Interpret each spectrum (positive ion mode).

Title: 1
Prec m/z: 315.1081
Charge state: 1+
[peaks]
81.877, 18
149.060, 141 [C9H9O2+]
159.092, 358 [C10H11N2+]
172.087, 22 [C10H10N3+]
184.087, 225 [C11H10N3+]
214.097, 78 [C12H12N3O+]
216.113, 40 [C12H14N3O+]
232.927, 29
258.087, 418 [C13H12N3O3+]
272.103, 101 [C14H14N3O3+]
283.082, 378 [C14H11N4O3+]
315.108, 1000 [C15H15N4O4+ precursor]
END
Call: Likely formula C15H14N4O4 ([M+H]+, ion C15H15N4O4+). Likely class: Pteridines and derivatives. RT = 186 s

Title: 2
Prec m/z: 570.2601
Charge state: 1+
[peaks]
56.050, 53 [C3H6N+]
61.011, 42 [C2H5S+]
70.065, 148 [C4H8N+]
72.081, 587 [C4H10N+]
74.060, 230 [C3H8NO+]
84.044, 73 [C4H6NO+]
84.081, 48 [C5H10N+]
86.096, 72 [C5H12N+]
101.071, 49 [C4H9N2O+]
104.053, 88 [C4H10NS+]
113.071, 532 [C5H9N2O+]
129.103, 96 [C6H13N2O+]
136.076, 67 [C8H10NO+]
155.118, 170 [C8H15N2O+]
161.074, 422 [C6H13N2OS+]
165.055, 42 [C9H9O3+]
169.061, 41 [C7H9N2O3+]
173.129, 608 [C8H17N2O2+]
182.082, 148 [C9H12NO3+]
183.113, 91 [C9H15N2O2+]
189.069, 412
201.124, 234 [C9H17N2O3+]
215.086, 88
224.103, 53 [C10H14N3O3+]
244.111, 62 [C10H18N3O2S+]
245.096, 88
255.080, 55
272.106, 1000 [C11H18N3O3S+]
273.109, 61
281.150, 125 [C14H21N2O4+]
290.117, 469
326.153, 58
343.181, 284
361.189, 52
371.175, 431
389.186, 68
END
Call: Likely formula C25H39N5O8S ([M+H]+, ion C25H40N5O8S+). Likely class: Carboxylic acids and derivatives. RT = 156 s.
Ranked candidates for C25H39N5O8S [M+H]+: CSCCC(NC(=O)CN)C(=O)NC(C(=O)NC(C(=O)NC(Cc1ccc(O)cc1)C(=O)O)C(C)C)C(C)O (in silico) 19% | none of these 81%

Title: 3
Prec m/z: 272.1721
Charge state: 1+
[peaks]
60.056, 87
70.065, 613 [C4H8N+]
72.081, 49 [C4H10N+]
84.081, 96 [C5H10N+]
84.960, 38
86.097, 77
112.087, 89 [C5H10N3+]
115.087, 70 [C5H11N2O+]
116.071, 109 [C5H10NO2+]
120.081, 35
129.102, 52
130.097, 54
140.082, 98 [C6H10N3O+]
157.109, 40 [C6H13N4O+]
158.093, 122 [C6H12N3O2+]
159.028, 79
175.119, 891 [C6H15N4O2+]
176.122, 36
192.911, 51
210.921, 34
248.900, 34
254.162, 54 [C11H20N5O2+]
255.145, 81 [C11H19N4O3+]
272.172, 1000 [C11H22N5O3+ precursor]
END
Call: C11H21N5O3, [M+H]+: Prolylarginine or an isomer (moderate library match). N=C(N)NCCCC(NC(=O)C1CCCN1)C(=O)O. Compound class: Carboxylic acids and derivatives. RT = 32 s

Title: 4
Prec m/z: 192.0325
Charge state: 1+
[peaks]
58.995, 84 [C2H3S+]
86.990, 98 [C3H3OS+]
88.039, 278 [C3H6NO2+]
100.022, 261 [C4H6NS+]
105.001, 135 [C3H5O2S+]
129.001, 32 [C5H5O2S+]
146.027, 1000 [C5H8NO2S+]
162.055, 76
176.070, 31
192.032, 67 [C6H10NO4S+ precursor]
END
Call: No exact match. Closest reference: a known compound, O=C(O)CC(NCCS)C(=O)O ([M+H]+ 194.0482), shifted by -2.0157 (-H2). (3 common, 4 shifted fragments) So [M+H]+ of C6H9NO4S. Suggests two fewer hydrogens (one more ring or double bond). The scaffold is a hypothesis. RT = 24 s

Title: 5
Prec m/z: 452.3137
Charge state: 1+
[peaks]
84.081, 130 [C5H10N+]
90.977, 30
155.010, 42 [C3H8O5P+]
280.300, 1000 [C19H38N+]
281.304, 43
298.310, 532 [C19H40NO+]
378.277, 41 [C19H41NO4P+]
434.304, 185
452.315, 216 [C22H47NO6P+ precursor]
END
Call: [M+H]+ of C22H46NO6P. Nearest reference: LPE O-17:1; the fit is partial. The chain is known only by its carbons and double bonds. Belongs to ether lysophosphatidylethanolamine. RT = 400 s

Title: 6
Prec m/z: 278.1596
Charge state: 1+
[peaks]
56.050, 61 [C3H6N+]
69.070, 57 [C5H9+]
70.065, 158 [C4H8N+]
72.081, 50 [C4H10N+]
84.044, 193 [C4H6NO+]
84.081, 103 [C5H10N+]
85.029, 122 [C4H5O2+]
86.032, 35
86.097, 327 [C5H12N+]
87.032, 50
88.039, 82 [C3H6NO2+]
98.097, 55 [C6H12N+]
102.055, 41 [C4H8NO2+]
104.053, 156
115.075, 60 [C6H11O2+]
128.108, 37
129.102, 40
130.050, 119 [C5H8NO3+]
130.087, 35
132.102, 46 [C6H14NO2+]
133.032, 148
140.107, 137 [C8H14NO+]
144.102, 38
145.074, 265
150.058, 179
178.124, 39
196.133, 119 [C11H18NO2+]
214.144, 1000 [C11H20NO3+]
215.148, 68
224.129, 61 [C12H18NO3+]
227.009, 53
232.155, 306 [C11H22NO4+]
242.139, 756 [C12H20NO4+]
243.143, 56
260.149, 906 [C12H22NO5+]
261.152, 38
END
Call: Likely formula C12H23NO6 ([M+H]+, ion C12H24NO6+). RT = 27 s

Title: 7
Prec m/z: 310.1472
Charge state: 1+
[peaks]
57.975, 41 [CNS+]
70.065, 60 [C4H8N+]
84.045, 50 [C4H6NO+]
100.021, 84 [C4H6NS+]
146.027, 793 [C5H8NO2S+]
152.038, 323 [C4H10NO3S+]
168.110, 53
310.146, 1000 [C16H24NO3S+ precursor]
END
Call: Ion formula probably C16H24NO3S+. RT = 110 s.
Ranked candidates for C16H23NO3S [M+H]+: CCC(C)(C)c1ccc(OCC2NC(C(=O)O)CS2)cc1 13% | Cc1ccc(C(C)(C)C)c(OCC2NC(C(=O)O)CS2)c1 6% | none of these 81%

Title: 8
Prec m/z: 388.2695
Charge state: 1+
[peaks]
55.055, 219 [C4H7+]
69.070, 108 [C5H9+]
71.086, 165 [C5H11+]
79.054, 109 [C6H7+]
81.070, 87 [C6H9+]
83.049, 243 [C5H7O+]
91.054, 133 [C7H7+]
93.070, 244 [C7H9+]
99.080, 139 [C6H11O+]
101.060, 898 [C5H9O2+]
105.070, 94 [C8H9+]
111.044, 1000 [C6H7O2+]
117.070, 115 [C9H9+]
119.086, 210 [C9H11+]
121.065, 168 [C8H9O+]
129.055, 688 [C6H9O3+]
131.086, 94 [C10H11+]
133.101, 114 [C10H13+]
147.065, 287 [C6H11O4+]
147.080, 162 [C10H11O+]
157.102, 151 [C12H13+]
163.148, 106 [C12H19+]
173.133, 256 [C13H17+]
181.086, 515 [C10H13O3+]
185.097, 136 [C13H13O+]
189.164, 427 [C14H21+]
191.143, 173 [C13H19O+]
207.175, 85 [C14H23O+]
211.096, 105
215.143, 125
281.189, 86
299.200, 213 [C20H27O2+]
317.211, 915 [C20H29O3+]
318.215, 98
335.222, 441 [C20H31O4+]
353.233, 490 [C20H33O5+]
END
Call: The ion is C20H38NO6+. Likely class: Fatty Acyls. RT = 232 s

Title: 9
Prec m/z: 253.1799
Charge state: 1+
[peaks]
55.055, 43 [C4H7+]
67.055, 132 [C5H7+]
69.070, 127 [C5H9+]
81.070, 438 [C6H9+]
83.086, 87 [C6H11+]
93.070, 210 [C7H9+]
95.086, 1000 [C7H11+]
97.065, 110 [C6H9O+]
99.081, 94 [C6H11O+]
105.070, 121 [C8H9+]
107.086, 399 [C8H11+]
109.101, 734 [C8H13+]
115.076, 76 [C6H11O2+]
119.086, 325 [C9H11+]
121.101, 167 [C9H13+]
123.117, 197 [C9H15+]
133.101, 250 [C10H13+]
135.117, 180 [C10H15+]
147.117, 80 [C11H15+]
151.112, 79 [C10H15O+]
159.117, 72 [C12H15+]
161.133, 83 [C12H17+]
163.148, 121 [C12H19+]
173.132, 194 [C13H17+]
175.112, 86 [C12H15O+]
175.148, 368 [C13H19+]
177.127, 125 [C12H17O+]
187.148, 77 [C14H19+]
189.164, 147 [C14H21+]
191.143, 322 [C13H19O+]
199.148, 151 [C15H19+]
205.159, 87 [C14H21O+]
217.159, 302 [C15H21O+]
223.169, 501 [C14H23O2+]
235.169, 824 [C15H23O2+]
253.180, 137 [C15H25O3+ precursor]
END
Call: Likely formula C15H24O3 ([M+H]+, ion C15H25O3+). RT = 154 s

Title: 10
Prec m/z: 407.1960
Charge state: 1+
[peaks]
56.050, 80 [C3H6N+]
70.065, 341 [C4H8N+]
72.081, 97 [C4H10N+]
74.060, 629 [C3H8NO+]
84.044, 158 [C4H6NO+]
84.081, 47 [C5H10N+]
86.097, 131 [C5H12N+]
104.053, 61 [C4H10NS+]
108.983, 49
113.071, 1000 [C5H9N2O+]
118.086, 118 [C5H12NO2+]
118.889, 49
129.103, 67 [C6H13N2O+]
156.076, 68 [C6H10N3O2+]
161.074, 221 [C6H13N2OS+]
173.129, 130 [C8H17N2O2+]
183.112, 60 [C9H15N2O2+]
189.070, 254
201.123, 299 [C9H17N2O3+]
219.134, 689 [C9H19N2O4+]
290.116, 51
323.196, 68
369.271, 61
389.185, 93 [C16H29N4O5S+]
END
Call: Likely formula C16H30N4O6S ([M+H]+, ion C16H31N4O6S+). RT = 123 s.
Ranked candidates for C16H30N4O6S [M+H]+: CSCCC(NC(=O)CN)C(=O)NC(C(=O)NC(C(=O)O)C(C)C)C(C)O (in silico) 20% | none of these 80%

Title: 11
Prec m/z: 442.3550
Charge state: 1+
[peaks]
60.081, 107 [C3H10N+]
85.029, 1000 [C4H5O2+]
90.977, 98
95.086, 41 [C7H11+]
145.050, 32
232.928, 41
442.353, 616 [C25H48NO5+ precursor]
END
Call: [M+H]+ of CAR 18:1;O, C25H47NO5. RT = 368 s

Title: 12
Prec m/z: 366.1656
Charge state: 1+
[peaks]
60.045, 55 [C2H6NO+]
70.066, 84 [C4H8N+]
86.097, 109 [C5H12N+]
90.977, 112
120.081, 1000 [C8H10N+]
131.082, 143 [C5H11N2O2+]
148.061, 142 [C5H10NO4+]
151.057, 68
191.117, 657 [C11H15N2O+]
219.113, 92 [C12H15N2O2+]
340.683, 66
END
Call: Likely formula C17H23N3O6 ([M+H]+, ion C17H24N3O6+). RT = 44 s.
Ranked candidates for C17H23N3O6 [M+H]+: Ala-Phe-Glu, CC(N)C(=O)NC(Cc1ccccc1)C(=O)NC(CCC(=O)O)C(=O)O 13% | Phe-Ala-Glu, CC(NC(=O)C(N)Cc1ccccc1)C(=O)NC(CCC(=O)O)C(=O)O 7% | none of these 80%

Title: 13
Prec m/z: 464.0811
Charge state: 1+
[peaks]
97.028, 49 [C5H5O2+]
136.062, 110 [C5H6N5+ protonated adenine]
162.022, 47
162.078, 110 [C7H8N5+]
179.049, 37
188.057, 31 [C8H6N5O+]
192.052, 70 [C7H6N5O2+]
206.067, 70 [C8H8N5O2+]
234.062, 60 [C9H8N5O3+]
252.073, 1000 [C9H10N5O4+]
253.076, 59
END
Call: Level 2: 2-[[9-[(2S,3S,4R,5R)-3,4-dihydroxy-5-(phosphonooxymethyl)oxolan-2-yl]purin-6-yl]amino]butanedioic acid | C14H18N5O11P | [M+H]+ | O=C(O)CC(Nc1ncnc2c1ncn2C1OC(COP(=O)(O)O)C(O)C1O)C(=O)O A positional isomer or stereoisomer could give the same spectrum. Belongs to Purine nucleotides. RT = 25 s

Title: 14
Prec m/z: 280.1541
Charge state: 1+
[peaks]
60.081, 113 [C3H10N+ protonated trimethylamine]
85.029, 1000 [C4H5O2+ acylcarnitine marker]
91.054, 60 [C7H7+ benzyl/tropylium]
144.102, 32 [C7H14NO2+]
221.081, 74 [C12H13O4+]
280.154, 482 [C15H22NO4+ precursor]
END
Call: Level 2: Phenylacetyl-carnitine | C15H22NO4 | [M]+ | C[N+](C)(C)CC(CC(=O)O)OC(=O)Cc1ccccc1. RT = 130 s

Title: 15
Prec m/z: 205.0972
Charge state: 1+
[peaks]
55.935, 41
85.028, 51 [C4H5O2+]
86.990, 51
90.948, 50
100.021, 110
102.055, 202 [C4H8NO2+]
118.065, 47 [C8H8N+]
123.946, 41
128.951, 52
132.045, 177 [C8H6NO+]
144.081, 147 [C10H10N+]
146.027, 379
146.060, 799 [C9H8NO+]
146.961, 63
159.092, 59 [C10H11N2+]
160.040, 293 [C9H6NO2+]
163.940, 241
170.060, 40
176.973, 31
178.050, 161
181.951, 178
188.035, 112
188.071, 1000 [C11H10NO2+]
END
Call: Likely formula C11H12N2O2 ([M+H]+, ion C11H13N2O2+). RT = 82 s.
Ranked candidates for C11H12N2O2 [M+H]+: Tryptophan, NC(Cc1c[nH]c2ccccc12)C(=O)O 12% | 2-(1H-indol-3-ylmethylamino)acetic acid, O=C(O)CNCc1c[nH]c2ccccc12 9% | none of these 79%

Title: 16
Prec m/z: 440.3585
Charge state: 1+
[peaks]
57.034, 34
57.070, 249 [C4H9+]
62.061, 317
71.086, 303 [C5H11+]
73.065, 58 [C4H9O+]
75.044, 189 [C3H7O2+]
83.086, 42 [C6H11+]
85.101, 293 [C6H13+]
89.060, 1000 [C4H9O2+]
90.977, 51
98.984, 91
99.117, 34
133.086, 417 [C6H13O3+]
173.022, 31
177.112, 116 [C8H17O4+]
229.216, 70 [C14H29O2+]
283.174, 69 [C12H27O7+]
299.295, 53 [C19H39O2+]
397.271, 92
423.333, 138 [C22H47O7+]
END
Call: The ion is C22H50NO7+. Likely class: Organooxygen compounds. RT = 378 s

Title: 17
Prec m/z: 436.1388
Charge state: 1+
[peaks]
70.066, 145 [C4H8N+]
72.081, 46 [C4H10N+]
74.060, 76 [C3H8NO+]
76.022, 454 [C2H6NS+]
84.045, 311 [C4H6NO+]
84.081, 181 [C5H10N+]
86.097, 84 [C5H12N+]
104.053, 71 [C4H10NS+]
110.071, 40 [C5H8N3+]
111.044, 1000 [C6H7O2+]
116.017, 146 [C4H6NOS+]
122.027, 58 [C3H8NO2S+]
125.042, 267 [C7H9S+]
129.055, 72 [C6H9O3+]
129.066, 43 [C5H9N2O2+]
129.102, 62 [C6H13N2O+]
130.050, 198 [C5H8NO3+]
144.011, 218 [C5H6NO2S+]
149.024, 67 [C8H5O3+]
162.022, 838 [C5H8NO3S+]
168.048, 192 [C8H10NOS+]
170.027, 50 [C7H8NO2S+]
179.048, 956
186.059, 651 [C8H12NO2S+]
204.070, 64 [C8H14NO3S+]
233.060, 71
271.075, 431 [C11H15N2O4S+]
289.085, 993 [C11H17N2O5S+]
290.089, 60
306.041, 34
307.095, 174 [C11H19N2O6S+]
361.108, 160 [C14H21N2O7S+]
END
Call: Likely formula C16H25N3O9S ([M+H]+, ion C16H26N3O9S+). Likely class: Carboxylic acids and derivatives. RT = 33 s

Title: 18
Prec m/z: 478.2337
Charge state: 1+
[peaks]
60.045, 57 [C2H6NO+]
70.065, 87 [C4H8N+]
83.061, 104 [C4H7N2+]
84.045, 420 [C4H6NO+]
84.081, 36
86.097, 326 [C5H12N+]
87.055, 70 [C3H7N2O+]
101.071, 899 [C4H9N2O+]
104.053, 31
128.107, 37
150.059, 166 [C5H12NO2S+]
167.082, 233 [C8H11N2O2+]
173.129, 1000 [C8H17N2O2+]
174.132, 36
201.123, 248 [C9H17N2O3+]
213.087, 129 [C9H13N2O4+]
215.086, 53
218.150, 31
243.080, 49
260.106, 759
261.090, 382
278.117, 250 [C10H20N3O4S+]
329.182, 87 [C14H25N4O5+]
END
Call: Likely formula C19H35N5O7S ([M+H]+, ion C19H36N5O7S+). Likely class: Polypeptides. RT = 144 s.
Ranked candidates for C19H35N5O7S [M+H]+: CSCCC(NC(=O)C(CCC(N)=O)NC(=O)C(CC(C)C)NC(=O)C(N)CO)C(=O)O (in silico) 8% | CCC(C)C(NC(=O)C(N)CO)C(=O)NC(CCC(N)=O)C(=O)NC(CCSC)C(=O)O (in silico) 6% | none of these 86%
